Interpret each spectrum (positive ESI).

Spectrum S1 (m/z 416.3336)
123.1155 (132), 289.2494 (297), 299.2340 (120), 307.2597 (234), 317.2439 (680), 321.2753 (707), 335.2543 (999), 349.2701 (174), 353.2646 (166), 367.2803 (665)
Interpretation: Main product ions: 367.2803 C22H39O4+, 335.2543 C21H35O3+, 321.2753 C21H37O2+, 317.2439 C21H33O2+, 307.2597 C20H35O2+, 289.2494 C20H33O+. Ion formula C23H46NO5+; adduct and structure open. Retention time: 640 s.

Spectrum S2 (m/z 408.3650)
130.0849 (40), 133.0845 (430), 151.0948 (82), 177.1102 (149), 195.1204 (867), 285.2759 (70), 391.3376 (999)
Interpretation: Peaks explained: 391.3376 C22H47O5+, 195.1204 C8H19O5+, 151.0948 C6H15O4+. Ion C22H50NO5+, likely [M+NH4]+ of C22H46O5; structure open. Retention time: 668 s.
Ranked candidates for C22H46O5 [M+NH4]+: 2-[2-[2-(2-tetradecoxyethoxy)ethoxy]ethoxy]ethanol, CCCCCCCCCCCCCCOCCOCCOCCOCCO: 0.50; none of these: 0.50

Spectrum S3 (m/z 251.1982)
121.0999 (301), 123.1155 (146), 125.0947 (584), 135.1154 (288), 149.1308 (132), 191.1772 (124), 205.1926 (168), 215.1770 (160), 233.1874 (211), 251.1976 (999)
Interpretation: Fragments: 233.1874 C16H25O+, 135.1154 C10H15+, 125.0947 C8H13O+, 121.0999 C9H13+. Ion formula C16H27O2+; adduct and structure open. Retention time: 610 s.

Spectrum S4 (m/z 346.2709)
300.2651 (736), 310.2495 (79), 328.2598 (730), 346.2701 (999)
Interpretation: Peaks explained: 328.2598 C22H34NO+, 310.2495 C22H32N+, 300.2651 C21H34N+. Ion formula C22H36NO2+; adduct and structure open. Retention time: 631 s.

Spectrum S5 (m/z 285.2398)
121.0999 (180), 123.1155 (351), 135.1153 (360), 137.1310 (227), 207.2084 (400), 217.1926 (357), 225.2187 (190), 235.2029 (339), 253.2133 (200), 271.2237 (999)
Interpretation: Fragment formulas: 271.2237 C16H31O3+, 217.1926 C16H25+, 207.2084 C15H27+, 135.1153 C10H15+. Ion formula C17H33O3+; adduct and structure open. Likely class: Fatty Acyls. May be an in-source fragment. Retention time: 620 s.

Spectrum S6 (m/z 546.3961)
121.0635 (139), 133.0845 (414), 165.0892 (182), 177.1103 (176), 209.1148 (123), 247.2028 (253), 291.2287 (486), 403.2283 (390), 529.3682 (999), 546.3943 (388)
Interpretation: Peaks explained: 529.3682 C29H53O8+, 403.2283 C20H35O8+, 291.2287 C19H31O2+, 247.2028 C17H27O+, 165.0892 C10H13O2+, 121.0635 C8H9O+. Ion C29H56NO8+, likely [M+NH4]+ of C29H52O8; structure open. Retention time: 607 s.
Ranked candidates for C29H52O8 [M+NH4]+: CCCCCCC(C)(C)c1ccc(OCCOCCOCCOCCOCCOCCOCCO)cc1: 0.31; CCCCCCCCCc1ccc(OCCOCCOCCOCCOCCOCCOCCO)cc1: 0.15; CCC(C)CCC(CC)c1ccc(OCCOCCOCCOCCOCCOCCOCCO)cc1: 0.05; CC(C)CCCCCCc1ccc(OCCOCCOCCOCCOCCOCCOCCO)cc1: 0.04; none of these: 0.45

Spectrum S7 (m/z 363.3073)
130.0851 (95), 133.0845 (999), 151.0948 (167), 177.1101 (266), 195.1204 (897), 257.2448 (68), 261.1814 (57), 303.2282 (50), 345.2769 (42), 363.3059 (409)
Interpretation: Assigned ions: 257.2448 C16H33O2+, 195.1204 C8H19O5+, 151.0948 C6H15O4+. Ion formula C20H43O5+; adduct and structure open. Retention time: 629 s.

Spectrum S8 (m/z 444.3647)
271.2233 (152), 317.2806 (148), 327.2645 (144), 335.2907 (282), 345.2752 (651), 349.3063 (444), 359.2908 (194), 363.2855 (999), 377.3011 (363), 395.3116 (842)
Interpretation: Main product ions: 395.3116 C24H43O4+, 363.2855 C23H39O3+. Ion C25H50NO5+, likely [M+NH4]+ of C25H46O5; structure open. Retention time: 660 s.

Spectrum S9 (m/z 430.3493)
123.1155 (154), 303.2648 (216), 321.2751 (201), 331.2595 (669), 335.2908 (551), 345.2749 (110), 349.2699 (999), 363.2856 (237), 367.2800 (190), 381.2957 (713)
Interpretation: Peaks explained: 381.2957 C23H41O4+, 363.2856 C23H39O3+, 349.2699 C22H37O3+, 335.2908 C22H39O2+, 331.2595 C22H35O2+, 303.2648 C21H35O+. Ion C24H48NO5+, likely [M+NH4]+ of C24H44O5; structure open. Retention time: 651 s.

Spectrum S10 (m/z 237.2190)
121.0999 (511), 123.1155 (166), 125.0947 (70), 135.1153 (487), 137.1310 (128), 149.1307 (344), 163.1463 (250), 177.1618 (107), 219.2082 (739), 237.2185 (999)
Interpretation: Fragments: 219.2082 C16H27+, 135.1153 C10H15+, 121.0999 C9H13+. Ion formula C16H29O+; adduct and structure open. Retention time: 614 s.

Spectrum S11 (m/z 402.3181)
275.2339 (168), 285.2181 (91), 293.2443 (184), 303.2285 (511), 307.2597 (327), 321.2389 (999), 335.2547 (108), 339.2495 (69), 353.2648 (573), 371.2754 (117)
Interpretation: Fragments: 353.2648 C21H37O4+, 321.2389 C20H33O3+. Ion formula C22H44NO5+; adduct and structure open. Retention time: 625 s.

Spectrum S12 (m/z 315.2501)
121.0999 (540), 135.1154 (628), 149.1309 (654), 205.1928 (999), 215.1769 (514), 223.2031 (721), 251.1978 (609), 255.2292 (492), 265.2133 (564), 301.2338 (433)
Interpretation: Fragment formulas: 223.2031 C15H27O+, 205.1928 C15H25+, 149.1309 C11H17+, 135.1154 C10H15+. Ion C18H35O4+, likely [M+H]+ of C18H34O4; structure open. Retention time: 643 s.

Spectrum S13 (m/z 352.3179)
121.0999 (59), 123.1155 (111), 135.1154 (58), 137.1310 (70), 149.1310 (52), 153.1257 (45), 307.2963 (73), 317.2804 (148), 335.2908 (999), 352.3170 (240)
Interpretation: Assigned ions: 335.2908 C22H39O2+, 317.2804 C22H37O+, 307.2963 C21H39O+, 137.1310 C10H17+, 123.1155 C9H15+, 121.0999 C9H13+. Ion formula C22H42NO2+; adduct and structure open. Retention time: 631 s.

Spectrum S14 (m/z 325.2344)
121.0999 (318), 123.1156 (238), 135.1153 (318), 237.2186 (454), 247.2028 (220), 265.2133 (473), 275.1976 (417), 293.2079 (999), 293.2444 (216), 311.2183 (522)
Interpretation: Peaks explained: 311.2183 C18H31O4+, 293.2079 C18H29O3+, 265.2133 C17H29O2+. Ion formula C19H33O4+; adduct and structure open. Retention time: 619 s.

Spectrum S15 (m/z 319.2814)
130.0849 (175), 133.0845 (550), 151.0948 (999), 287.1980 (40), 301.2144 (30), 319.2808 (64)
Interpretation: Ion C18H39O4+, likely [M+H]+ of C18H38O4; structure open. Retention time: 629 s.
Ranked candidates for C18H38O4 [M+H]+: Triethylene Glycol Monododecyl Ether, CCCCCCCCCCCCOCCOCCOCCO: 0.18; none of these: 0.82

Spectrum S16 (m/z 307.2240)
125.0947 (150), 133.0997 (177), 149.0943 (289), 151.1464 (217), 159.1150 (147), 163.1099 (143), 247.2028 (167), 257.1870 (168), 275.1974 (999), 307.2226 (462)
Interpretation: Assigned ions: 275.1974 C18H27O2+, 149.0943 C10H13O+. Level 3: related to the [M+H]+ ion of 8-[3-oxo-2-[(E)-pent-2-enyl]cyclopenten-1-yl]octanoic acid, CCC=CCC1=C(CCCCCCCC(=O)O)CCC1=O, with +CH2 (+14.0157 Da). So [M+H]+ of C19H30O3. The scaffold is a hypothesis. Retention time: 617 s.

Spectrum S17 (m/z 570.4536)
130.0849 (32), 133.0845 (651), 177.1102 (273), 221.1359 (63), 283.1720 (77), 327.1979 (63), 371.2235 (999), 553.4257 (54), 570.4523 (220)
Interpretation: Assigned ions: 371.2235 C16H35O9+, 327.1979 C14H31O8+, 283.1720 C12H27O7+, 221.1359 C10H21O5+, 177.1102 C8H17O4+, 133.0845 C6H13O3+. Ion C29H64NO9+, likely [M+NH4]+ of C29H60O9; structure open. Retention time: 637 s.
Ranked candidates for C29H60O9 [M+NH4]+: CCCCCCCCCCCC(C)OCCOCCOCCOCCOCCOCCOCCOCCO: 0.23; CCCCCCCCCCCCCOCCOCCOCCOCCOCCOCCOCCOCCO: 0.06; CCCCCCC(CCCCCC)OCCOCCOCCOCCOCCOCCOCCOCCO (in silico): 0.03; none of these: 0.68

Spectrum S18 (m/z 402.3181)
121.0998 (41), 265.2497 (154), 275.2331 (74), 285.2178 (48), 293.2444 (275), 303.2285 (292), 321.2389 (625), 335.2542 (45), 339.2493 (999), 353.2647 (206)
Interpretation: Ion C22H44NO5+, likely [M+NH4]+ of C22H40O5; structure open. Retention time: 647 s.

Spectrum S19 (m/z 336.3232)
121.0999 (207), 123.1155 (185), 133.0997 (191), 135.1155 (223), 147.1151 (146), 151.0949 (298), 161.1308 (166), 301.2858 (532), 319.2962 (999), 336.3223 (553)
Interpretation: Peaks explained: 319.2962 C22H39O+, 301.2858 C22H37+. Ion formula C22H42NO+; adduct and structure open. Retention time: 622 s.

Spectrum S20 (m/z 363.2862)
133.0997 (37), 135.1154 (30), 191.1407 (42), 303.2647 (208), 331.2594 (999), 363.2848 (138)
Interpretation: Ion formula C23H39O3+; adduct and structure open. Retention time: 660 s.

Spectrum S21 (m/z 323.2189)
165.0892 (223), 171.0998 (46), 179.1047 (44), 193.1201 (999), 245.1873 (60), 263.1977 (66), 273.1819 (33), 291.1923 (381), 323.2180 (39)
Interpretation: Main product ions: 291.1923 C18H27O3+, 193.1201 C12H17O2+. Ion C19H31O4+, likely [M+H]+ of C19H30O4; structure open. Retention time: 607 s.

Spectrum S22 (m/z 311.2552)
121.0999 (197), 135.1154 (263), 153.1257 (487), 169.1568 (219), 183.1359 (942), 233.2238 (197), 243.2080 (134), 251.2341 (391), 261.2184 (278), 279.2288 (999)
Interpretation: Assigned ions: 279.2288 C18H31O2+, 261.2184 C18H29O+, 251.2341 C17H31O+, 183.1359 C11H19O2+, 153.1257 C10H17O+, 135.1154 C10H15+. Ion formula C19H35O3+; adduct and structure open. Retention time: 642 s.

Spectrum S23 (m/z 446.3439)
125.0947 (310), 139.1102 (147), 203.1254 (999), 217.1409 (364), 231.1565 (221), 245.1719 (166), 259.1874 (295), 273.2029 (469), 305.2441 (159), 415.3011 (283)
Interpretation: Assigned ions: 273.2029 C15H29O4+, 203.1254 C10H19O4+. Ion C24H48NO6+, likely [M+NH4]+ of C24H44O6; structure open. Retention time: 656 s.

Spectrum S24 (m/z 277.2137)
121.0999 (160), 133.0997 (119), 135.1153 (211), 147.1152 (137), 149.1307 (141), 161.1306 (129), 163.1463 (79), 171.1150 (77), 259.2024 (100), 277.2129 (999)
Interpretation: Main product ions: 149.1307 C11H17+, 147.1152 C11H15+, 135.1153 C10H15+, 121.0999 C9H13+. Ion formula C18H29O2+; adduct and structure open. Retention time: 625 s.

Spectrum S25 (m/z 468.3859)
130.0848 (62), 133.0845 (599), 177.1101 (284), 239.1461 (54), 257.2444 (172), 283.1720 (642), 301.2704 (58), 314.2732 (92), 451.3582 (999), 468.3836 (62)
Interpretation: Assigned ions: 451.3582 C24H51O7+, 283.1720 C12H27O7+. Ion C24H54NO7+, likely [M+NH4]+ of C24H50O7; structure open. Likely class: Organooxygen compounds. Retention time: 628 s.
Ranked candidates for C24H50O7 [M+NH4]+: Hexaethylene glycol monododecyl ether, CCCCCCCCCCCCOCCOCCOCCOCCOCCOCCO: 0.45; CCCCCCCCCCC(C)OCCOCCOCCOCCOCCOCCO (in silico): 0.04; CCCCCCCC(CCCC)OCCOCCOCCOCCOCCOCCO: 0.03; none of these: 0.48

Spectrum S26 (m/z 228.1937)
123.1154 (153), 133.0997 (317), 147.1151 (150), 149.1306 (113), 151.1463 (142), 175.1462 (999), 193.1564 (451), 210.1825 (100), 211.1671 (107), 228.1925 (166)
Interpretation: Main product ions: 193.1564 C13H21O+, 175.1462 C13H19+, 133.0997 C10H13+, 123.1154 C9H15+. Ion formula C13H26NO2+; adduct and structure open. Retention time: 664 s.

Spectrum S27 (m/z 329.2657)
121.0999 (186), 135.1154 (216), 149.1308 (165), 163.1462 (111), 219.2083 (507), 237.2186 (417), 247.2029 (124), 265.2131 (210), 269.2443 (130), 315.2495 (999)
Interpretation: Ion C19H37O4+, likely [M+H]+ of C19H36O4; structure open. Retention time: 661 s.

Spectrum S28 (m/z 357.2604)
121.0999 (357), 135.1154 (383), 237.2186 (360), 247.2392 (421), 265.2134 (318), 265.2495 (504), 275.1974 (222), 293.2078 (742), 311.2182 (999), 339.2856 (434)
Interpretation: Fragments: 311.2182 C18H31O4+, 293.2078 C18H29O3+. Ion C20H37O5+, likely [M+H]+ of C20H36O5; structure open. Retention time: 618 s.

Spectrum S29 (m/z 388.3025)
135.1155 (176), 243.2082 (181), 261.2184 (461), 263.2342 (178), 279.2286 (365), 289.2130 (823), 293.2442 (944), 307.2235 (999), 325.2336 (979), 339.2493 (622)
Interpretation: Assigned ions: 325.2336 C19H33O4+, 307.2235 C19H31O3+, 293.2442 C19H33O2+. Ion C21H42NO5+, likely [M+NH4]+ of C21H38O5; structure open. Retention time: 620 s.

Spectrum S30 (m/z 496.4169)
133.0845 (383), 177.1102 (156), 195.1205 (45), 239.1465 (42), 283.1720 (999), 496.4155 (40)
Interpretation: Ion C26H58NO7+, likely [M+NH4]+ of C26H54O7; structure open. Likely class: Organooxygen compounds. Retention time: 658 s.
Ranked candidates for C26H54O7 [M+NH4]+: 3,6,9,12,15,18-Hexaoxadotriacontan-1-ol, CCCCCCCCCCCCCCOCCOCCOCCOCCOCCOCCO: 0.43; CCCCCCCCCCCCC(C)OCCOCCOCCOCCOCCOCCO (in silico): 0.07; none of these: 0.50

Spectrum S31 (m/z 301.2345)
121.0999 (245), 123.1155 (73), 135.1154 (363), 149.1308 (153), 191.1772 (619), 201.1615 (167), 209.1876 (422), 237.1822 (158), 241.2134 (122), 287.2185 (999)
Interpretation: Fragment formulas: 287.2185 C16H31O4+, 209.1876 C14H25O+, 191.1772 C14H23+. Ion C17H33O4+, likely [M+H]+ of C17H32O4; structure open. Retention time: 633 s.

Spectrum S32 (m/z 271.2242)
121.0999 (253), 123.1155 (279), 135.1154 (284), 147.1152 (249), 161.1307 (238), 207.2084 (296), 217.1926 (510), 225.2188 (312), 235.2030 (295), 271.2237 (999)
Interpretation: Main product ions: 235.2030 C16H27O+, 225.2188 C15H29O+, 217.1926 C16H25+, 207.2084 C15H27+. Ion formula C16H31O3+; adduct and structure open. Retention time: 622 s.

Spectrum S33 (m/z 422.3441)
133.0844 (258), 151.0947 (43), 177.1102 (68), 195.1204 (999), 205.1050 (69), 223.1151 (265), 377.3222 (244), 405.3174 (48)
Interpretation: Main product ions: 377.3222 C21H45O5+, 223.1151 C9H19O6+, 195.1204 C8H19O5+. Tentative composition C22H48NO6+. Retention time: 657 s.

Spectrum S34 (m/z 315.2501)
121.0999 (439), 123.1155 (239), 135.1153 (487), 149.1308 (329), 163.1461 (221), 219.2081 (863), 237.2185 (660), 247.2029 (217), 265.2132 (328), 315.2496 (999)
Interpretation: Fragments: 237.2185 C16H29O+, 219.2081 C16H27+, 135.1153 C10H15+, 121.0999 C9H13+. Ion C18H35O4+, likely [M+H]+ of C18H34O4; structure open. Retention time: 618 s.

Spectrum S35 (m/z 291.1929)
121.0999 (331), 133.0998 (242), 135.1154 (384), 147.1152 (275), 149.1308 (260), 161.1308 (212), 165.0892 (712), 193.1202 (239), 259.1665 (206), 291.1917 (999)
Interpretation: Peaks explained: 165.0892 C10H13O2+, 147.1152 C11H15+, 135.1154 C10H15+, 121.0999 C9H13+. Ion formula C18H27O3+; adduct and structure open. Retention time: 610 s.

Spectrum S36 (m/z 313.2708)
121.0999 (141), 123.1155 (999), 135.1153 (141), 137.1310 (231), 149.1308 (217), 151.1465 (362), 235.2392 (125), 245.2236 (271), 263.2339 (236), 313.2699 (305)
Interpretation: Fragments: 263.2339 C18H31O+, 245.2236 C18H29+, 151.1465 C11H19+, 149.1308 C11H17+, 137.1310 C10H17+, 123.1155 C9H15+. Ion C19H37O3+, likely [M+H]+ of C19H36O3; structure open. Retention time: 632 s.

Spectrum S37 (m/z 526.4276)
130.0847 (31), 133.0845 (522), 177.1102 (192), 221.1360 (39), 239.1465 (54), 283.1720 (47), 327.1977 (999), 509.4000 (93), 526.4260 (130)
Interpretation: Fragments: 509.4000 C27H57O8+, 327.1977 C14H31O8+, 239.1465 C10H23O6+. Ion C27H60NO8+, likely [M+NH4]+ of C27H56O8; structure open. Retention time: 644 s.

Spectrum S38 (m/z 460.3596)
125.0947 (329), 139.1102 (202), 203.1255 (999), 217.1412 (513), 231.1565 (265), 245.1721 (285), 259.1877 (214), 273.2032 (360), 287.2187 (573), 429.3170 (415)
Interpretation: Main product ions: 287.2187 C16H31O4+, 203.1255 C10H19O4+. Ion C25H50NO6+, likely [M+NH4]+ of C25H46O6; structure open. Retention time: 667 s.

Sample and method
Listed for the study as a whole: Synechococcus, environmental samples
Acquired on: Orbitrap Fusion
Preparation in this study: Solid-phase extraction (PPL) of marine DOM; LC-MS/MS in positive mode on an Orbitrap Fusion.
Method: positive mode MS2, Orbitrap Fusion
Material: algal extract diluted in marine DOM
Dataset: DOM Interlab-LCMS 2021 - lab20
Tags: DOM, Inter-Lab study
MassIVE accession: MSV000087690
